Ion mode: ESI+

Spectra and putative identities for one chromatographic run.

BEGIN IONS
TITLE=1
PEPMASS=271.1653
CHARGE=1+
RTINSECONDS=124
55.0547 2 C4H7+
69.0337 1 C4H5O+
72.0809 1 C4H10N+
80.0495 1 C5H6N+
81.0336 6 C5H5O+
84.0808 1 C5H10N+
84.9597 2
86.0601 1 C4H8NO+
91.0542 1 C7H7+
93.0700 1 C7H9+
94.0651 4 C6H8N+
95.0378 1
98.0965 1 C6H12N+
100.0757 3 C5H10NO+
101.0597 1 C5H9O2+
112.0759 1 C6H10NO+
126.0916 3 C7H12NO+
136.0759 6 C8H10NO+
137.0791 1
138.0917 1 C8H12NO+
140.0711 1 C7H10NO2+
142.0326 3
144.1022 3 C7H14NO2+
152.0706 1 C8H10NO2+
154.0862 3 C8H12NO2+
171.1129 1 C8H15N2O2+
174.9003 1
192.9112 2
209.0809 1
220.9056 1
248.9005 2
253.1549 1 C13H21N2O3+ (loss of H2O)
254.1019 1
254.1391 2 C13H20NO4+ (loss of NH3)
266.9116 1
271.1652 100 C13H23N2O4+ (precursor)
END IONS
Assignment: Best ion formula, uncertain: C13H23N2O4+.

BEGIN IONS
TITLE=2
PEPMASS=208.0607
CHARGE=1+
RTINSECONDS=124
81.0336 17 C5H5O+
84.0445 3
84.9597 5
114.0551 5
142.0502 6 C6H8NO3+ (loss of C4H2O)
162.0550 100 C9H8NO2+ (loss of CH2O2)
163.0583 10
163.0756 3
163.0866 3
184.9697 3
190.0505 4 C10H8NO3+ (loss of H2O)
191.0708 6
208.0609 3 C10H10NO4+ (precursor)
END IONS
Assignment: Likely formula C10H9NO4 ([M+H]+, ion C10H10NO4+).

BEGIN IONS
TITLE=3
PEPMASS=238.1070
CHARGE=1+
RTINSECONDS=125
55.0547 6 C4H7+
57.0340 6 C3H5O+
73.0109 5
87.0442 7 C4H7O2+
89.0597 19 C4H9O2+
101.0598 10 C5H9O2+
110.0602 6 C6H8NO+
123.0443 7 C7H7O2+
125.0599 5 C7H9O2+
133.0863 10 C6H13O3+
136.0760 100 C8H10NO+
137.0793 12
138.0917 12 C8H12NO+
139.0870 8
146.0968 10 C10H12N+ (loss of C2H4O4)
148.0761 5 C9H10NO+ (loss of C3H6O3)
164.1069 17 C10H14NO+ (loss of C2H2O3)
165.0549 31 C9H9O3+ (loss of C3H7NO)
175.0758 6 C11H11O2+ (loss of CH5NO2)
176.0710 5 C10H10NO2+ (loss of C2H6O2)
177.0661 8
178.0863 7 C10H12NO2+ (loss of C2H4O2)
182.0815 41 C9H12NO3+ (loss of C3H4O)
192.0655 5 C10H10NO3+ (loss of C2H6O)
192.1022 76 C11H14NO2+ (loss of CH2O2)
193.0978 5
193.1058 11
194.0816 14 C10H12NO3+ (loss of C2H4O)
194.1181 5 C11H16NO2+ (loss of CO2)
210.1125 9 C11H16NO3+ (loss of CO)
217.0384 12
220.0966 12 C12H14NO3+ (loss of H2O)
221.0915 6
222.0756 14 C11H12NO4+ (loss of CH4)
222.1125 9
238.1073 26 C12H16NO4+ (precursor)
END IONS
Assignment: Composition C12H16NO4+; not identified further. Likely class: Carboxylic acids and derivatives.

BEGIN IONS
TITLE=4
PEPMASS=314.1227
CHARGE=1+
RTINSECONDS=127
70.0655 18 C4H8N+
81.0702 14 C6H9+
84.0811 16 C5H10N+
86.0967 28 C5H12N+
87.0443 13 C4H7O2+
98.0965 14 C6H12N+
100.0758 20 C5H10NO+
101.0599 20 C5H9O2+
102.0914 92 C5H12NO+
116.0710 15 C5H10NO2+
121.0654 11 C8H9O+
123.1172 23 C9H15+
156.1022 21 C8H14NO2+
158.1178 15 C8H16NO2+
172.1336 15
197.1660 12
200.0178 13
208.0974 30 C11H14NO3+
218.0815 19 C12H12NO3+ (loss of C2H8O4)
223.1446 16
224.0921 18 C11H14NO4+ (loss of C3H6O3)
225.1031 12
233.0811 15 C13H13O4+ (loss of CH7NO3)
236.0918 100 C12H14NO4+ (loss of C2H6O3)
237.0962 15
241.1550 16
250.1079 20 C13H16NO4+ (loss of CH2O2 + H2O)
252.1228 12 C13H18NO4+ (loss of CH2O3)
260.0921 51 C14H14NO4+ (loss of 3 H2O)
261.0765 22 C14H13O5+ (loss of 2 H2O + NH3)
269.1141 11
278.1025 63 C14H16NO5+ (loss of 2 H2O)
279.0865 14 C14H15O6+ (loss of H2O + NH3)
296.1135 18 C14H18NO6+ (loss of H2O)
298.1291 28
314.1227 22 C14H20NO7+ (precursor)
END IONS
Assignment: Best ion formula, uncertain: C14H20NO7+.

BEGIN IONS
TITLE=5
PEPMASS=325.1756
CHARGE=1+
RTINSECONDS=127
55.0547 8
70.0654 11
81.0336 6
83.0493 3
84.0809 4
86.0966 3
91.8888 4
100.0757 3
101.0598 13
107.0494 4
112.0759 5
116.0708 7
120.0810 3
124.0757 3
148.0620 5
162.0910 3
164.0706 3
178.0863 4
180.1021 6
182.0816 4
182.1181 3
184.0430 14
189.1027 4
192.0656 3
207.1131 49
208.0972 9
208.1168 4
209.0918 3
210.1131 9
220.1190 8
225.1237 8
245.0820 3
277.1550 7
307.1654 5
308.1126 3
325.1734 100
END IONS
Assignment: No confident match or formula.

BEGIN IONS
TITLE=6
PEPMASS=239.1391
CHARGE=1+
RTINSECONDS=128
89.0598 3
107.0605 7 C6H7N2+
136.0762 2
139.1235 3
164.1070 3
165.1026 2
175.1232 34 C11H15N2+ (loss of CH2O2 + H2O)
176.1265 3
180.1022 3
192.1024 3
221.1285 100 C12H17N2O2+ (loss of H2O)
222.1124 2
222.1320 16
239.1390 25 C12H19N2O3+ (precursor)
END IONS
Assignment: Composition C12H19N2O3+; not identified further. Likely class: Carboxylic acids and derivatives.

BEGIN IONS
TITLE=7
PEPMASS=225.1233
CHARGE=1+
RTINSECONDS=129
55.0548 3
69.0339 3
79.0543 3
90.9766 6
93.0699 4 C7H9+
101.0598 6 C5H9O2+
107.0857 3
110.0602 10 C6H8NO+
119.0857 4
126.0554 5 C6H8NO2+ (loss of C5H9NO)
135.0806 4 C9H11O+ (loss of C2H6N2O2)
137.0598 3
149.0961 5 C10H13O+ (loss of CH4N2O2)
153.1023 7 C8H13N2O+ (loss of C3H4O2)
161.1074 36 C10H13N2+ (loss of CH2O2 + H2O)
162.1106 4
164.0707 3
165.0547 3
166.0501 5 C8H8NO3+ (loss of C3H9N)
167.1066 8 C10H15O2+ (loss of CH2N2O)
179.0705 4 C10H11O3+ (loss of CH6N2)
179.1181 83 C10H15N2O+ (loss of CH2O2)
180.1022 12 C10H14NO2+ (loss of CH3NO)
180.1212 9
181.0860 4 C10H13O3+ (loss of CH4N2)
181.0974 5 C9H13N2O2+ (loss of C2H4O)
184.9693 3
189.1025 23 C11H13N2O+ (loss of 2 H2O)
197.0922 4 C9H13N2O3+ (loss of C2H4)
207.0658 3
207.1130 96 C11H15N2O2+ (loss of H2O)
208.0604 3
208.0972 8 C11H14NO3+ (loss of NH3)
208.1164 12
209.0806 4
225.1232 100 C11H17N2O3+ (precursor)
END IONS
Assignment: Composition C11H17N2O3+; not identified further.

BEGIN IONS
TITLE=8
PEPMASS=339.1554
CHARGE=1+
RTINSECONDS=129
70.0654 19 C4H8N+
72.0811 12 C4H10N+
81.0337 13 C5H5O+
83.0492 17 C5H7O+
84.0444 10 C4H6NO+
84.0808 9 C5H10N+
86.0964 13 C5H12N+
96.0444 15 C5H6NO+
98.0965 19 C6H12N+
100.0757 8 C5H10NO+
101.0597 21 C5H9O2+
111.0443 32 C6H7O2+
116.0707 14 C5H10NO2+
136.0759 11 C8H10NO+
148.0756 9 C9H10NO+
150.0912 9 C9H12NO+
154.0867 9 C8H12NO2+
164.0703 25 C9H10NO2+
166.0863 8 C9H12NO2+
176.0707 8 C10H10NO2+
182.0810 14 C9H12NO3+
193.0973 8 C10H13N2O2+
205.0967 8 C11H13N2O2+
223.1074 14 C11H15N2O3+
233.1283 12 C13H17N2O2+
239.1391 33 C12H19N2O3+
261.1232 73 C14H17N2O3+ (loss of C2H6O3)
262.1268 18
279.1339 100 C14H19N2O4+ (loss of C2H4O2)
280.1370 18
291.1334 11 C15H19N2O4+ (loss of CH4O2)
303.1345 8 C16H19N2O4+ (loss of 2 H2O)
321.1435 11
322.1279 11 C16H20NO6+ (loss of NH3)
323.1597 25
339.1532 29 C16H23N2O6+ (precursor)
END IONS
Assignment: Best ion formula, uncertain: C16H23N2O6+.
Candidates for C16H22N2O6 [M+H]+, with the chance of each: O=C(O)C1CCCN1C(=O)CC=CCC(=O)N1CCCC1C(=O)O 7% | Pyriferine b, C=C1CCC(OC)C(=O)C1=C(O)C1(C)NC(=O)CCC(N)C(=O)O1 6% | Terezine F, COC1=NC(OC)(C(C)C)C(=O)NC1(O)C(O)c1ccc(O)cc1 3% | other 84%

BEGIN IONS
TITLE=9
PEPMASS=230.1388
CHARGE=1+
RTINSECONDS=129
55.0547 4
57.0340 5 C3H5O+
69.0702 3
70.0654 5 C4H8N+
72.0810 5 C4H10N+
74.0603 6 C3H8NO+
86.0965 5 C5H12N+
97.0649 4
100.0757 19 C5H10NO+
101.0598 11 C5H9O2+
112.0758 11 C6H10NO+
113.0598 11 C6H9O2+
114.0551 4
130.0656 5 C9H8N+
130.0866 4
138.0915 4
144.0810 5 C10H10N+ (loss of CH10O4)
150.0916 21 C9H12NO+ (loss of C2H8O3)
151.0951 3
156.1020 100 C8H14NO2+ (loss of C3H6O2)
157.1055 8
158.0965 29 C11H12N+ (loss of H8O4)
166.1230 8 C10H16NO+ (loss of CH2O2 + H2O)
168.0809 5
170.1177 7 C9H16NO2+ (loss of C2H4O2)
174.1127 80 C8H16NO3+ (loss of C3H4O)
175.1160 3
181.0973 5
188.0709 10
188.1286 10 C9H18NO3+ (loss of C2H2O)
194.1180 71 C11H16NO2+ (loss of 2 H2O)
195.1217 8
212.0709 4
212.1282 10 C11H18NO3+ (loss of H2O)
214.0867 10
230.1388 40 C11H20NO4+ (precursor)
END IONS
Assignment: Likely formula C11H19NO4 ([M+H]+, ion C11H20NO4+).

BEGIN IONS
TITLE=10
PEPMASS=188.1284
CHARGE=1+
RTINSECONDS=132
55.0547 3
69.0702 7 C5H9+
82.0653 4 C5H8N+
83.0856 8 C6H11+
93.0699 2
95.0855 9 C7H11+ (loss of C2H7NO3)
96.0444 8 C5H6NO+ (loss of C4H12O2)
96.0808 6 C6H10N+ (loss of C3H8O3)
97.0523 2
97.0648 5 C6H9O+ (loss of C3H9NO2)
100.0756 2
110.0602 25 C6H8NO+ (loss of C3H10O2)
110.0965 48 C7H12N+ (loss of C2H6O3)
111.0807 4 C7H11O+ (loss of C2H7NO2)
111.0998 3
125.0962 2
138.0917 100 C8H12NO+ (loss of CH6O2)
139.0949 9
140.1073 14 C8H14NO+ (loss of CH4O2)
153.0912 3
156.1019 54 C8H14NO2+ (loss of CH4O)
157.1052 5
170.1176 55 C9H16NO2+ (loss of H2O)
171.1210 5
END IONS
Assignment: Likely formula C9H17NO3 ([M+H]+, ion C9H18NO3+).

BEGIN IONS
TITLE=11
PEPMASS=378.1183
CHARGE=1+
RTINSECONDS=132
70.0655 12
84.0809 4
86.0966 4
101.0597 3
116.0707 3
120.0812 3
136.0760 6
137.0237 70 C7H5O3+
138.0270 6
139.0393 20 C7H7O3+
147.0443 22 C9H7O2+
161.0598 29 C10H9O2+
162.0631 3
163.0390 100 C9H7O3+
164.0422 9
165.0549 5 C9H9O3+
181.0498 25 C9H9O4+
187.0396 5 C11H7O3+
189.0551 3
191.0342 9 C10H7O4+
207.0656 7 C11H11O4+
233.0445 57 C12H9O5+
234.0478 6
235.1442 4
255.0649 11 C15H11O4+
256.0696 3
257.0814 3
265.0497 14 C16H9O4+
266.0526 3
279.1342 3
283.0602 86 C16H11O5+ (loss of C2H9NO3)
284.0634 18
301.0706 14 C16H13O6+ (loss of C2H7NO2)
325.0707 74 C18H13O6+ (loss of 2 H2O + NH3)
326.0743 14
343.0811 5 C18H15O7+ (loss of H2O + NH3)
END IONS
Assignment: Likely formula C18H16O8 ([M+NH4]+, ion C18H20NO8+).
Candidates for C18H16O8 [M+NH4]+, with the chance of each: O=C(O)C1C(c2ccc(O)c(O)c2)C(C(=O)O)C1c1ccc(O)c(O)c1 6% | O=C(O)CC(C(=Cc1ccc(O)c(O)c1)C(=O)O)c1ccc(O)c(O)c1 (in silico) 5% | other 89%

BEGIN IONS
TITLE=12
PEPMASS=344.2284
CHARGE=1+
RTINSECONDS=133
70.0655 6
72.0811 7
81.0336 7 C5H5O+
86.0965 7
87.0441 5 C4H7O2+
89.0597 100 C4H9O2+ (*CCOCCO)
90.0631 6
100.0758 6
101.0597 4
116.0708 11
127.0392 4 C6H7O3+
133.0862 81 C6H13O3+ (*CCOCCOCCO)
134.0894 4
137.0236 8 C7H5O3+
138.0270 4
141.0550 4
163.0389 6
165.0548 5 C9H9O3+
177.1124 15 C8H17O4+ (*CCOCCOCCOCCO)
189.0547 4
194.1183 4
201.1236 4
221.1382 4
222.1130 4
231.0650 4
239.1490 4 C10H23O6+ (*OCCOCCOCCOCCOCCO)
249.0758 8
273.0758 7
283.0813 5
283.1755 4
284.0631 8
291.0863 10
309.0957 9
326.0737 6
327.2012 43 C14H31O8+ (loss of NH3)
328.2050 6
END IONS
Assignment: heptaethylene glycol, OCCOCCOCCOCCOCCOCCOCCO; C14H30O8, [M+NH4]+. No standard was run. Likely class: Organooxygen compounds.
Candidates for C14H30O8 [M+NH4]+, with the chance of each: heptaethylene glycol, OCCOCCOCCOCCOCCOCCOCCO 91% | other 9%

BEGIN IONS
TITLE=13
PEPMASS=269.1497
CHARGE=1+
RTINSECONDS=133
70.0654 14 C4H8N+
80.0497 14 C5H6N+
91.8887 14
100.0757 16 C5H10NO+
101.0599 32 C5H9O2+
103.0390 15 C4H7O3+
112.1122 20 C7H14N+
124.0759 35 C7H10NO+
125.0600 23 C7H9O2+
141.0549 18 C7H9O3+
150.0913 13 C9H12NO+
152.0710 26 C8H10NO2+
162.0917 29 C10H12NO+
164.1073 14 C10H14NO+
176.1072 15 C11H14NO+ (loss of C2H7NO3)
178.0865 13 C10H12NO2+ (loss of C3H9NO2)
180.1022 76 C10H14NO2+ (loss of C3H7NO2)
192.1022 46 C11H14NO2+ (loss of C2H7NO2)
205.1338 38 C12H17N2O+ (loss of CH2O2 + H2O)
206.1180 27 C12H16NO2+ (loss of CH5NO2)
209.1288 36 C11H17N2O2+ (loss of C2H4O2)
210.1127 66 C11H16NO3+ (loss of C2H5NO)
216.1020 59 C13H14NO2+ (loss of 2 H2O + NH3)
222.1125 15 C12H16NO3+ (loss of CH5NO)
223.1445 17 C12H19N2O2+ (loss of CH2O2)
224.0916 27 C11H14NO4+ (loss of C2H7N)
224.1284 21 C12H18NO3+ (loss of CH3NO)
225.1599 18 C12H21N2O2+ (loss of CO2)
227.1390 28 C11H19N2O3+ (loss of C2H2O)
233.1285 40 C13H17N2O2+ (loss of 2 H2O)
234.1124 35 C13H16NO3+ (loss of H2O + NH3)
241.1181 46 C11H17N2O4+ (loss of C2H4)
251.1390 45 C13H19N2O3+ (loss of H2O)
252.1231 30 C13H18NO4+ (loss of NH3)
253.1541 28
269.1488 100 C13H21N2O4+ (precursor)
END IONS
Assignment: Likely formula C13H20N2O4 ([M+H]+, ion C13H21N2O4+).
Candidates for C13H20N2O4 [M+H]+, with the chance of each: Dihydroxymelphalan, NC(Cc1ccc(N(CCO)CCO)cc1)C(=O)O 21% | other 79%

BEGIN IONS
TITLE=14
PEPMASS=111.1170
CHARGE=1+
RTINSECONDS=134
55.0548 22 C4H7+ (loss of C4H8)
56.9653 3
67.0546 3
68.0499 3
69.0702 100 C5H9+ (loss of C3H6)
70.0654 7
70.0736 6
70.9421 6
79.0181 3
83.0492 2
83.0857 4 C6H11+ (loss of C2H4)
87.0042 7
88.0043 7
88.0232 2
89.0020 3
94.0288 2
96.0808 2
97.0096 6
98.0074 3
106.0042 2
107.0009 2
END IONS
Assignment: Composition C8H15+; not identified further.

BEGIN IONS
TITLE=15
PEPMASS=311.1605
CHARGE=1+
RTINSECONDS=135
55.0547 5 C4H7+
59.0496 1 C3H7O+
82.0652 1
83.0493 2 C5H7O+
101.0598 7 C5H9O2+
111.0554 2 C5H7N2O+
112.0394 2 C5H6NO2+
116.0707 1
149.0711 1 C8H9N2O+
151.0869 1 C8H11N2O+
152.1070 1 C9H14NO+
167.0703 1
175.0869 1 C10H11N2O+
193.0977 13 C10H13N2O2+
194.1013 1
211.1080 16 C10H15N2O3+
211.1442 1
212.1117 2
233.1283 1 C13H17N2O2+ (loss of C2H6O3)
251.1390 2 C13H19N2O3+ (loss of C2H4O2)
293.1496 5 C15H21N2O4+ (loss of H2O)
294.1529 1
311.1602 100 C15H23N2O5+ (precursor)
END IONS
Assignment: Best ion formula, uncertain: C15H23N2O5+.
Candidates for C15H22N2O5 [M+H]+, with the chance of each: 5-[[3-(4-carboxybutoxy)-2-pyridinyl]amino]pentanoic acid, O=C(O)CCCCNc1ncccc1OCCCCC(=O)O 31% | O=C(O)CCCCN(CCCCC(=O)O)c1ncccc1O (in silico) 3% | other 66%

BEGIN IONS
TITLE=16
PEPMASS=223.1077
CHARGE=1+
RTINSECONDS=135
55.0547 7 C4H7+
101.0599 7 C5H9O2+
105.0700 6 C8H9+
110.0601 21 C6H8NO+
113.9639 16
124.0762 12 C7H10NO+ (loss of C4H5NO2)
133.0651 7 C9H9O+ (loss of C2H6N2O2)
137.9647 7
141.9589 22
144.0810 36 C10H10N+ (loss of CH5NO3)
150.0916 9 C9H12NO+ (loss of C2H3NO2)
155.9749 31
156.9826 9
159.0920 11 C10H11N2+ (loss of CH2O2 + H2O)
159.9693 16
161.1074 86 C10H13N2+ (loss of CH2O3)
162.0551 8 C9H8NO2+ (loss of C2H7NO)
162.1107 11
164.0704 8 C9H10NO2+ (loss of C2H5NO)
164.1069 29 C10H14NO+ (loss of CHNO2)
165.0548 8 C9H9O3+ (loss of C2H6N2)
177.0549 6 C10H9O3+ (loss of CH6N2)
177.1025 100 C10H13N2O+ (loss of CH2O2)
177.9566 15
178.0867 20 C10H12NO2+ (loss of CH3NO)
178.1061 12
179.0708 9 C10H11O3+ (loss of CH4N2)
189.1025 6
200.9725 22
205.0974 92 C11H13N2O2+ (loss of H2O)
206.0814 22 C11H12NO3+ (loss of NH3)
206.1015 14
206.1179 43
206.1279 6
207.1132 14
223.1076 54 C11H15N2O3+ (precursor)
END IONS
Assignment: Composition C11H15N2O3+; not identified further.

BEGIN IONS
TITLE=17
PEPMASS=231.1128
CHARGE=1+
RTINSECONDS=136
74.0239 6 C2H4NO2+
86.0965 2
102.0550 2 C4H8NO2+
130.0654 17 C9H8N+ indolylmethyl (quinolinium)
143.0733 2
144.0810 7 C10H10N+ (loss of C3H5NO2)
146.0603 11 C9H8NO+ (loss of C4H7NO)
154.0652 5 C11H8N+ (loss of C2H7NO2)
157.0887 4
158.0964 100 C11H12N+ (loss of C2H3NO2)
159.0997 12
168.0808 17 C12H10N+ (loss of CH5NO2)
170.1176 3
188.0709 30 C11H10NO2+ (loss of C2H5N)
189.0743 4
214.0865 29 C13H12NO2+ (loss of NH3)
215.0898 5
231.1127 17 C13H15N2O2+ (precursor)
END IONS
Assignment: C13H14N2O2, seen as [M+H]+. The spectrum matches Tetrahydroharman-3-carboxylic acid, CC1NC(C(=O)O)Cc2c1[nH]c1ccccc21 (MSI level 2). Belongs to Alkaloids and derivatives > Harmala alkaloids.

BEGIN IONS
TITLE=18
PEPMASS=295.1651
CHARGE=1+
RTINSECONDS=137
55.0547 7 C4H7+
80.0497 11 C5H6N+
81.0336 7 C5H5O+
82.0653 5 C5H8N+
83.0493 5 C5H7O+
85.0285 4
86.0965 5 C5H12N+
100.0757 18 C5H10NO+
101.0598 22 C5H9O2+
107.0493 5 C7H7O+
111.0443 4 C6H7O2+
127.0504 4 C5H7N2O2+
143.0708 6 C7H11O3+
150.0914 12 C9H12NO+
178.0864 22 C10H12NO2+
179.0897 4
180.1021 100 C10H14NO2+
195.0769 7 C9H11N2O3+
195.1132 6 C10H15N2O2+
196.0972 4
197.1291 4
215.0702 4
218.0812 8 C12H12NO3+ (loss of C3H11NO)
219.0651 5
236.0921 8 C12H14NO4+ (loss of C3H9N)
250.1074 5 C13H16NO4+ (loss of C2H7N)
260.0919 7
261.0753 5
277.1187 5
277.1549 16 C15H21N2O3+ (loss of H2O)
278.1018 4
278.1387 4 C15H20NO4+ (loss of NH3)
279.0862 4
279.1339 4 C14H19N2O4+ (loss of CH4)
279.1703 6
295.1650 90 C15H23N2O4+ (precursor)
END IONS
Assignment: Composition C15H23N2O4+; not identified further.
